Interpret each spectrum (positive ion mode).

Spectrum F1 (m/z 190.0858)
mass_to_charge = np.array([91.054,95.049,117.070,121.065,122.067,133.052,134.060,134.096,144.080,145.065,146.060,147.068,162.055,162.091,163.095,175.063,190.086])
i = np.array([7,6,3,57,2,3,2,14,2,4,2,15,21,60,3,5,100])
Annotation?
Composition C11H12NO2+; not identified further. Confidence 1.00. Observed at 182 s.
Fragment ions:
- 190.086 precursor
- 162.091 C10H12NO+
- 162.055 C9H8NO2+
- 147.068 C9H9NO+•
- 145.065 C10H9O+
- 134.096 C9H12N+
- 121.065 C8H9O+
- 117.070 C9H9+
- 95.049 C6H7O+
- 91.054 C7H7+

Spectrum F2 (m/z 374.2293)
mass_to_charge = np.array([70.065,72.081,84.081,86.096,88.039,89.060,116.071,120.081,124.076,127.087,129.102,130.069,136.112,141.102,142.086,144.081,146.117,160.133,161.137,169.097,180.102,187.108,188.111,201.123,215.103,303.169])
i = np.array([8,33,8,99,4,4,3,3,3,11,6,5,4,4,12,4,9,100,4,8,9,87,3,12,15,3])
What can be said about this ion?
C17H32N3O6+; most likely C17H31N3O6 as [M+H]+. No structure assigned. Class: Polypeptides. Confidence 0.98. Observed at 201 s.
Fragment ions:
- 215.103 C9H15N2O4+
- 201.123 C9H17N2O3+
- 187.108 C8H15N2O3+
- 180.102 C10H14NO2+
- 169.097 C8H13N2O2+
- 160.133 C8H18NO2+
- 146.117 C7H16NO2+
- 142.086 C7H12NO2+
- 129.102 C6H13N2O+
- 127.087 C6H11N2O+
- 89.060 C4H9O2+
- 86.096 C5H12N+
- 84.081 C5H10N+
- 72.081 C4H10N+
- 70.065 C4H8N+

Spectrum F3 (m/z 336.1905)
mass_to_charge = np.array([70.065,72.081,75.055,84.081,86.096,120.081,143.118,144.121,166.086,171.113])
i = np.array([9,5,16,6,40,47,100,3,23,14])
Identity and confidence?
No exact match. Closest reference: H-Leu-Phe-OH, CC(C)CC(N)C(=O)NC(Cc1ccccc1)C(=O)O ([M+H]+ 279.1703), shifted by +57.0215 (+C2H3NO). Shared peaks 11, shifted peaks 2. Formula C17H25N3O4, [M+H]+. The link is tentative. Observed at 178 s.
Fragment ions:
- 166.086 C9H12NO2+
- 143.118 C7H15N2O+
- 120.081 C8H10N+
- 86.096 C5H12N+
- 84.081 C5H10N+
- 72.081 C4H10N+
- 70.065 C4H8N+

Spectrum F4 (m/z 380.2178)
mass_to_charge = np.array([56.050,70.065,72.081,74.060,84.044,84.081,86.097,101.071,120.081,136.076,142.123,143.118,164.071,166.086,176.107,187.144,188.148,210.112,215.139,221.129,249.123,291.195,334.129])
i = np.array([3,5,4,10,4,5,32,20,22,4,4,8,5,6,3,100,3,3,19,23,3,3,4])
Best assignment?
C19H30N3O5+; most likely C19H29N3O5 as [M+H]+. No structure assigned. Class: Polypeptides. Confidence 0.96. Observed at 182 s.
Possible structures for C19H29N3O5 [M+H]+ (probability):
- Thr-Ile-Phe, CCC(C)C(NC(=O)C(N)C(C)O)C(=O)NC(Cc1ccccc1)C(=O)O 0.44
- Thr-Leu-Phe, CC(C)CC(NC(=O)C(N)C(C)O)C(=O)NC(Cc1ccccc1)C(=O)O 0.07
- none of these 0.49
Fragment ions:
- 221.129 C12H17N2O2+
- 215.139 C10H19N2O3+
- 187.144 C9H19N2O2+
- 166.086 C9H12NO2+
- 164.071 C9H10NO2+
- 143.118 C7H15N2O+
- 142.123 C8H16NO+
- 136.076 C8H10NO+
- 120.081 C8H10N+
- 101.071 C4H9N2O+
- 86.097 C5H12N+
- 84.081 C5H10N+
- 74.060 C3H8NO+
- 70.065 C4H8N+

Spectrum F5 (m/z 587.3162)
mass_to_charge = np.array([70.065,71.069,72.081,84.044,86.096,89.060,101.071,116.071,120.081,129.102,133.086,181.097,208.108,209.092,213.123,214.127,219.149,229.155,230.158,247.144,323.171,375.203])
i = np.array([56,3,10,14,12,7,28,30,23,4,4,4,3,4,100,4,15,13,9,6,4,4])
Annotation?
C29H43N6O7+; most likely C29H42N6O7 as [M+H]+. No structure assigned. Class: Polypeptides. Confidence 0.98. Observed at 154 s.
Possible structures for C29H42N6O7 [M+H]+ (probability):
- CC(C)C(NC(=O)C(N)Cc1ccccc1)C(=O)NC(CCC(N)=O)C(=O)N1CCCC1C(=O)N1CCCC1C(=O)O (in silico) 0.15
- none of these 0.85
Fragment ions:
- 375.203 C19H27N4O4+
- 323.171 C15H23N4O4+
- 247.144 C14H19N2O2+
- 229.155 C11H21N2O3+
- 219.149 C13H19N2O+
- 213.123 C10H17N2O3+
- 181.097 C9H13N2O2+
- 120.081 C8H10N+
- 116.071 C5H10NO2+
- 101.071 C4H9N2O+
- 86.096 C5H12N+
- 84.044 C4H6NO+
- 72.081 C4H10N+
- 70.065 C4H8N+

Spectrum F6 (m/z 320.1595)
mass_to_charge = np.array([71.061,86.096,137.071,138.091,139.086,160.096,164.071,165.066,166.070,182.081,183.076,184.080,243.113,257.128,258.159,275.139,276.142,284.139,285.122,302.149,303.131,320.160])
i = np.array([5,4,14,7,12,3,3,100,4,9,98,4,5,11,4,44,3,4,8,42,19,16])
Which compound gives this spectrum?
C16H22N3O4+; most likely C16H21N3O4 as [M+H]+. No structure assigned. Confidence 0.84. Observed at 170 s.
Fragment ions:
- 320.160 precursor
- 302.149 C16H20N3O3+
- 285.122 C16H17N2O3+
- 275.139 C15H19N2O3+
- 258.159 C15H20N3O+
- 257.128 C15H17N2O2+
- 243.113 C14H15N2O2+
- 183.076 C8H11N2O3+
- 182.081 C9H12NO3+
- 165.066 C8H9N2O2+
- 139.086 C7H11N2O+
- 138.091 C8H12NO+
- 137.071 C7H9N2O+
- 86.096 C5H12N+
- 71.061 C3H7N2+

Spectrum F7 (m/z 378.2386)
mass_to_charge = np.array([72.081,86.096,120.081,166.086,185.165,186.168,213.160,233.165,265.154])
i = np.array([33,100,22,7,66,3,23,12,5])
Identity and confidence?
C20H32N3O4+; most likely C20H31N3O4 as [M+H]+. No structure assigned. Class: Polypeptides. Confidence 0.99. Observed at 188 s.
Possible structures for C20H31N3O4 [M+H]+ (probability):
- Ile-Val-Phe, CCC(C)C(N)C(=O)NC(C(=O)NC(Cc1ccccc1)C(=O)O)C(C)C 0.44
- Leu-Val-Phe, CC(C)CC(N)C(=O)NC(C(=O)NC(Cc1ccccc1)C(=O)O)C(C)C 0.04
- Val-Ile-Phe, CCC(C)C(NC(=O)C(N)C(C)C)C(=O)NC(Cc1ccccc1)C(=O)O 0.03
- none of these 0.49
Fragment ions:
- 265.154 C14H21N2O3+
- 233.165 C14H21N2O+
- 213.160 C11H21N2O2+
- 185.165 C10H21N2O+
- 166.086 C9H12NO2+
- 120.081 C8H10N+
- 86.096 C5H12N+
- 72.081 C4H10N+

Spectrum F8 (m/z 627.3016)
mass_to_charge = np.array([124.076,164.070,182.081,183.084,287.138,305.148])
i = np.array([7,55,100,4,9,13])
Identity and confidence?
No confident match or formula. Observed at 169 s.

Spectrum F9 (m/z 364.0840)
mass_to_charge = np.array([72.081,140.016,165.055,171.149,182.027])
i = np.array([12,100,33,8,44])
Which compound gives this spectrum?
C17H18NO6S+; most likely C17H17NO6S as [M+H]+. No structure assigned. Confidence 0.96. Observed at 170 s.
Fragment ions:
- 182.027 C8H8NO2S+
- 165.055 C9H9O3+
- 140.016 C6H6NOS+
- 72.081 C4H10N+

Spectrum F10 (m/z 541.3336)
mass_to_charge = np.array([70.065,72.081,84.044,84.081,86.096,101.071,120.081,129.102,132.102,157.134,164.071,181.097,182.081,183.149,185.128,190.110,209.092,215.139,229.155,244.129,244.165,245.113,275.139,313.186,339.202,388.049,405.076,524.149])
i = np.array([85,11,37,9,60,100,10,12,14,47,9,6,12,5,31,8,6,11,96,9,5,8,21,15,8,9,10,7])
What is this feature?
C25H45N6O7+; most likely C25H44N6O7 as [M+H]+. No structure assigned. Confidence 0.93. Observed at 167 s.
Fragment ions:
- 339.202 C16H27N4O4+
- 313.186 C14H25N4O4+
- 275.139 C15H19N2O3+
- 245.113 C10H17N2O5+
- 244.165 C11H22N3O3+
- 244.129 C10H18N3O4+
- 229.155 C11H21N2O3+
- 215.139 C10H19N2O3+
- 209.092 C10H13N2O3+
- 185.128 C9H17N2O2+
- 183.149 C10H19N2O+
- 182.081 C9H12NO3+
- 181.097 C9H13N2O2+
- 164.071 C9H10NO2+
- 157.134 C8H17N2O+
- 132.102 C6H14NO2+
- 129.102 C6H13N2O+
- 120.081 C8H10N+
- 101.071 C4H9N2O+
- 86.096 C5H12N+
- 84.081 C5H10N+
- 84.044 C4H6NO+
- 72.081 C4H10N+
- 70.065 C4H8N+

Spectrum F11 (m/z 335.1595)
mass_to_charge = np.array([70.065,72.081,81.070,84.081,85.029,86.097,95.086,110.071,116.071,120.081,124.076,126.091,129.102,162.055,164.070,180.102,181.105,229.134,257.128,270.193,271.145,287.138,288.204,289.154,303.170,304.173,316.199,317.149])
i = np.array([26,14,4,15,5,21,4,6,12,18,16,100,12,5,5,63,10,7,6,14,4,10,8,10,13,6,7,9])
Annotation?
Ion formula probably C17H23N2O5+. Confidence 0.82. Observed at 191 s.
Fragment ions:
- 317.149 C17H21N2O4+
- 289.154 C16H21N2O3+
- 287.138 C16H19N2O3+
- 271.145 C16H19N2O2+
- 257.128 C15H17N2O2+
- 229.134 C14H17N2O+
- 180.102 C10H14NO2+
- 164.070 C9H10NO2+
- 162.055 C9H8NO2+
- 129.102 C6H13N2O+
- 126.091 C7H12NO+
- 124.076 C7H10NO+
- 120.081 C8H10N+
- 116.071 C5H10NO2+
- 95.086 C7H11+
- 86.097 C5H12N+
- 85.029 C4H5O2+
- 84.081 C5H10N+
- 81.070 C6H9+
- 72.081 C4H10N+
- 70.065 C4H8N+

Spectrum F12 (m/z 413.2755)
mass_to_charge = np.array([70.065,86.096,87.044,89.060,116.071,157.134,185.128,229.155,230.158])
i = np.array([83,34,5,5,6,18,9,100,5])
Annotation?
C20H37N4O5+; most likely C20H36N4O5 as [M+H]+. No structure assigned. Class: Polypeptides. Confidence 0.99. Observed at 184 s.
Fragment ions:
- 229.155 C11H21N2O3+
- 185.128 C9H17N2O2+
- 157.134 C8H17N2O+
- 116.071 C5H10NO2+
- 87.044 C4H7O2+
- 86.096 C5H12N+
- 70.065 C4H8N+

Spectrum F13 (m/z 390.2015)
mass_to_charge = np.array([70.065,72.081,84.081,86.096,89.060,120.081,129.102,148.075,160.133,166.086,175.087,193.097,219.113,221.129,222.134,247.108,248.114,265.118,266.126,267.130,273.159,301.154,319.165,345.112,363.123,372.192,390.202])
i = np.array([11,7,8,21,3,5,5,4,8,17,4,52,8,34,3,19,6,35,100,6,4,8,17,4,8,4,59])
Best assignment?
Composition C20H28N3O5+; not identified further. This ion alone may not settle the call. Confidence 0.94. Observed at 178 s.
Fragment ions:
- 390.202 precursor
- 319.165 C17H23N2O4+
- 301.154 C17H21N2O3+
- 273.159 C16H21N2O2+
- 266.126 C13H18N2O4+•
- 265.118 C13H17N2O4+
- 247.108 C13H15N2O3+
- 221.129 C12H17N2O2+
- 219.113 C12H15N2O2+
- 193.097 C10H13N2O2+
- 166.086 C9H12NO2+
- 160.133 C8H18NO2+
- 148.075 C9H10NO+
- 129.102 C6H13N2O+
- 120.081 C8H10N+
- 86.096 C5H12N+
- 84.081 C5H10N+
- 72.081 C4H10N+
- 70.065 C4H8N+

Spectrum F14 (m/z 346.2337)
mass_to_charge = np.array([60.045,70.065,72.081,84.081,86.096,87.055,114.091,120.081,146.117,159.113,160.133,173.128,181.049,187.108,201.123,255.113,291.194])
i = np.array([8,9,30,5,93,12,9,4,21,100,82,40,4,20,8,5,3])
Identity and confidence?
C16H32N3O5+; most likely C16H31N3O5 as [M+H]+. No structure assigned. Class: Polypeptides. Confidence 0.97. Observed at 200 s.
Possible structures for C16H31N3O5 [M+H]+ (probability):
- CCOC(=O)C(CC(C)C)NC(=O)C(NC(=O)C(N)CO)C(C)C (in silico) 0.07
- CCOC(=O)C(NC(=O)C(NC(=O)C(N)CO)C(C)C)C(C)CC (in silico) 0.06
- none of these 0.87
Fragment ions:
- 201.123 C9H17N2O3+
- 187.108 C8H15N2O3+
- 181.049 C9H9O4+
- 173.128 C8H17N2O2+
- 160.133 C8H18NO2+
- 159.113 C7H15N2O2+
- 146.117 C7H16NO2+
- 114.091 C6H12NO+
- 87.055 C3H7N2O+
- 86.096 C5H12N+
- 84.081 C5H10N+
- 72.081 C4H10N+
- 70.065 C4H8N+
- 60.045 C2H6NO+

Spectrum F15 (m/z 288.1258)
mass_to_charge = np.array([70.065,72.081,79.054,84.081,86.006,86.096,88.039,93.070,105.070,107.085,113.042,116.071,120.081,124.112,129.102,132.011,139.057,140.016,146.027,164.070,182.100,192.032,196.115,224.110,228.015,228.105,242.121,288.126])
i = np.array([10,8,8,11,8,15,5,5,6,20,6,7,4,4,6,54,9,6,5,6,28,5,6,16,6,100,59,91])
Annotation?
C13H22NO4S+; most likely C13H21NO4S as [M+H]+. No structure assigned. Class: Carboxylic acids and derivatives. Confidence 0.88. Observed at 179 s.
Fragment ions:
- 288.126 precursor
- 242.121 C12H20NO2S+
- 228.105 C11H18NO2S+
- 224.110 C12H18NOS+
- 196.115 C11H18NS+
- 192.032 C6H10NO4S+
- 182.100 C10H16NS+
- 164.070 C9H10NO2+
- 146.027 C5H8NO2S+
- 140.016 C6H6NOS+
- 139.057 C8H11S+
- 132.011 C4H6NO2S+
- 124.112 C8H14N+
- 120.081 C8H10N+
- 116.071 C5H10NO2+
- 113.042 C6H9S+
- 107.085 C8H11+
- 105.070 C8H9+
- 93.070 C7H9+
- 88.039 C3H6NO2+
- 86.096 C5H12N+
- 86.006 C3H4NS+
- 84.081 C5H10N+
- 79.054 C6H7+
- 72.081 C4H10N+
- 70.065 C4H8N+

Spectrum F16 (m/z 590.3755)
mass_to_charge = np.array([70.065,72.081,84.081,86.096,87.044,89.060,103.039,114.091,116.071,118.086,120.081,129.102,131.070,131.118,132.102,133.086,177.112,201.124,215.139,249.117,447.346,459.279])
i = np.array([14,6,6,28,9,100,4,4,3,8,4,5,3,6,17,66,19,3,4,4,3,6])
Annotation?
Composition C26H56NO13+; not identified further. Confidence 0.99. Observed at 165 s.
Fragment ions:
- 459.279 C20H43O11+
- 177.112 C8H17O4+
- 133.086 C6H13O3+
- 103.039 C4H7O3+
- 89.060 C4H9O2+
- 87.044 C4H7O2+

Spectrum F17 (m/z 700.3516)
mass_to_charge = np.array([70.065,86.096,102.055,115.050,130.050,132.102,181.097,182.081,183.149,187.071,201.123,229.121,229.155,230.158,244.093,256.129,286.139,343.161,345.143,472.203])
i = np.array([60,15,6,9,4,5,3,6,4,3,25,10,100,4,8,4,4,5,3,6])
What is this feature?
C30H50N7O12+; most likely C30H49N7O12 as [M+H]+. No structure assigned. Class: Polypeptides. Confidence 0.96. Observed at 167 s.
Fragment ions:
- 472.203 C19H30N5O9+
- 229.155 C11H21N2O3+
- 229.121 C15H17O2+
- 201.123 C9H17N2O3+
- 182.081 C9H12NO3+
- 132.102 C6H14NO2+
- 130.050 C5H8NO3+
- 115.050 C4H7N2O2+
- 102.055 C4H8NO2+
- 86.096 C5H12N+
- 70.065 C4H8N+

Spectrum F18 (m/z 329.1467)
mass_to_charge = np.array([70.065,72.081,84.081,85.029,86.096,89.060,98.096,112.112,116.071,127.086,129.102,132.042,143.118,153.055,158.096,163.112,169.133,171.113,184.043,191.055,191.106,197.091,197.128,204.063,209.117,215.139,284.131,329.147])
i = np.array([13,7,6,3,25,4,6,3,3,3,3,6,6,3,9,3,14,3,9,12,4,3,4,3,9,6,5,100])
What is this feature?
Composition C16H22N2NaO4+; not identified further. This ion alone may not settle the call. Confidence 0.97. Observed at 179 s.
Fragment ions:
- 329.147 precursor
- 215.139 C10H19N2O3+
- 209.117 C12H17O3+
- 204.063 C9H11NNaO3+
- 197.128 C10H17N2O2+
- 197.091 C9H13N2O3+
- 191.106 C12H15O2+
- 191.055 C8H10NNaO3+•
- 171.113 C8H15N2O2+
- 169.133 C9H17N2O+
- 163.112 C11H15O+
- 158.096 C11H12N+
- 153.055 C8H9O3+
- 143.118 C7H15N2O+
- 132.042 C6H7NNaO+
- 129.102 C6H13N2O+
- 127.086 C6H11N2O+
- 116.071 C5H10NO2+
- 112.112 C7H14N+
- 98.096 C6H12N+
- 86.096 C5H12N+
- 85.029 C4H5O2+
- 84.081 C5H10N+
- 72.081 C4H10N+
- 70.065 C4H8N+

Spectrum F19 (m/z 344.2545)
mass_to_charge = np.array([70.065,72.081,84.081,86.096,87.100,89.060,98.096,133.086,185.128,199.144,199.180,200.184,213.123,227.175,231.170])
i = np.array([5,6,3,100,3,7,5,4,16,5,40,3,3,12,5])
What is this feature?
C17H34N3O4+; most likely C17H33N3O4 as [M+H]+. No structure assigned. Confidence 0.95. Observed at 160 s.
Fragment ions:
- 231.170 C11H23N2O3+
- 227.175 C12H23N2O2+
- 199.180 C11H23N2O+
- 199.144 C10H19N2O2+
- 185.128 C9H17N2O2+
- 98.096 C6H12N+
- 86.096 C5H12N+
- 72.081 C4H10N+
- 70.065 C4H8N+

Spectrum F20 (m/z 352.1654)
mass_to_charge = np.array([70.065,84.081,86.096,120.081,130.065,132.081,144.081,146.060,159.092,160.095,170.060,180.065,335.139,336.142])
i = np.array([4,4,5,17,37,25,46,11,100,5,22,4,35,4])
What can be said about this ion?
Level 2: Trp-Phe | C20H21N3O3 | [M+H]+ | NC(Cc1c[nH]c2ccccc12)C(=O)NC(Cc1ccccc1)C(=O)O. Compound class: Organic acids and derivatives / Carboxylic acids and derivatives. Observed at 196 s.
Fragment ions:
- 335.139 C20H19N2O3+
- 170.060 C11H8NO+
- 159.092 C10H11N2+ tryptophan immonium
- 146.060 C9H8NO+
- 144.081 C10H10N+
- 132.081 C9H10N+
- 130.065 C9H8N+ indolylmethyl (quinolinium)
- 120.081 C8H10N+ phenylalanine immonium

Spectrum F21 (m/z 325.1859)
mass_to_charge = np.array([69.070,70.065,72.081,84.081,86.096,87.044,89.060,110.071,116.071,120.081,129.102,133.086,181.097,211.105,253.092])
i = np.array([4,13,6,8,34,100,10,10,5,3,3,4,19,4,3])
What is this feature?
Formula C15H24N4O4 ([M+H]+), rings plus double bonds: 6. No structure assigned. Observed at 158 s.
Fragment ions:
- 181.097 C9H13N2O2+
- 116.071 C5H10NO2+
- 110.071 C5H8N3+
- 87.044 C4H7O2+
- 86.096 C5H12N+
- 84.081 C5H10N+
- 72.081 C4H10N+
- 70.065 C4H8N+

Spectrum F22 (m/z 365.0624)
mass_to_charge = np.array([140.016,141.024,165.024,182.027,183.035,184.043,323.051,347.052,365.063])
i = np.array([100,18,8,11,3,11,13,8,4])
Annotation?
C16H17N2O4S2+; most likely C16H16N2O4S2 as [M+H]+. No structure assigned. Class: Benzene and substituted derivatives. Confidence 0.96. Observed at 200 s.
Possible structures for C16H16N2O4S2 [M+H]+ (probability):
- CC(=O)Nc1ccc(O)c(SSc2cc(NC(C)=O)ccc2O)c1 0.30
- CC(=O)Nc1ccc(SSc2ccc(NC(C)=O)c(O)c2)cc1O (in silico) 0.07
- none of these 0.63
Fragment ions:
- 365.063 precursor
- 347.052 C16H15N2O3S2+
- 323.051 C14H15N2O3S2+
- 184.043 C8H10NO2S+
- 182.027 C8H8NO2S+
- 141.024 C6H7NOS+•
- 140.016 C6H6NOS+

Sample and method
Organism or sample type: Homo sapiens
MS platform: Q Exactive
Study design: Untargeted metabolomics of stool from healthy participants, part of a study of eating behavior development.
Extract: ethanol-water (9:1)
Material: stool
Method: C18 RP-UHPLC, Q Exactive, positive mode
Clinical group: healthy
Data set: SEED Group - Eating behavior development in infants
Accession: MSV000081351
